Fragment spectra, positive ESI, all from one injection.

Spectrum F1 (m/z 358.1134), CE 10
161.0179:6 182.0806:52[C9H12NO3+] 183.0841:2 220.9053:2 316.9029:3 316.9846:6 334.9149:4 334.9957:7 335.0634:3 335.9449:6 336.0053:2 358.1126:100[precursor]
ID: C15H20NO9+; most likely C15H19NO9 as [M+H]+. No structure assigned. This ion alone may not settle the call. Estimated probability 0.91.

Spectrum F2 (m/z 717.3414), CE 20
86.0967:12[C5H12N+] 201.0871:39[C8H13N2O4+] 242.1501:76[C11H20N3O3+] 258.1083:33[C10H16N3O5+] 276.1191:17[C10H18N3O6+] 314.1712:51[C14H24N3O5+] 331.1976:22[C14H27N4O5+] 371.1927:35[C16H27N4O6+] 386.1670:25[C15H24N5O7+] 404.1775:59[C15H26N5O8+] 442.2296:86 517.2613:46 543.2778:11[C23H39N6O9+] 571.2722:100[C24H39N6O10+] 572.2751:17 628.2926:24[C26H42N7O11+ loss of C3H7NO2] 699.3295:11[C29H47N8O12+ loss of H2O] 717.3410:75[precursor]
ID: C29H49N8O13+; most likely C29H48N8O13 as [M+H]+. No structure assigned. Estimated probability 0.93.

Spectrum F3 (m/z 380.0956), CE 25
204.0632:100[C9H11NNaO3+] 205.0667:7 380.0951:16[precursor]
ID: C15H19NNaO9+; most likely C15H19NO9 as [M+Na]+. No structure assigned. Estimated probability 0.96.

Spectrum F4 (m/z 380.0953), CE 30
181.0721:6 204.0632:100[C9H11NNaO3+] 205.0668:5 362.2070:4 380.0953:5[precursor]
ID: C15H19NNaO9+; most likely C15H19NO9 as [M+Na]+. No structure assigned. Estimated probability 0.95.

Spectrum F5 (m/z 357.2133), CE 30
70.0654:100[C4H8N+] 72.0810:30[C4H10N+] 84.0446:15[C4H6NO+] 84.0810:9[C5H10N+] 86.0967:32[C5H12N+] 101.0711:5[C4H9N2O+] 102.0551:7[C4H8NO2+] 129.1024:9[C6H13N2O+] 132.1021:9[C6H14NO2+] 229.1547:33[C11H21N2O3+] 239.1502:8[C11H19N4O2+] 240.1343:12[C11H18N3O3+] 241.0020:7 311.2946:9 321.1922:14[C16H25N4O3+ loss of 2 H2O] 337.1869:5 339.2026:12[C16H27N4O4+ loss of H2O] 351.1662:10
ID: C16H29N4O5+; most likely C16H28N4O5 as [M+H]+. No structure assigned. Estimated probability 0.99.
Ranked candidates for C16H28N4O5 [M+H]+: Gln-Pro-Ile, CCC(C)C(NC(=O)C1CCCN1C(=O)C(N)CCC(N)=O)C(=O)O, p=8% | Gln-Pro-Leu, CC(C)CC(NC(=O)C1CCCN1C(=O)C(N)CCC(N)=O)C(=O)O, p=4% | not listed, p=88%

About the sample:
Organism listed for the study: Homo sapiens
Study: Recurrent unidentified spectra of human plasma (consensus spectra)
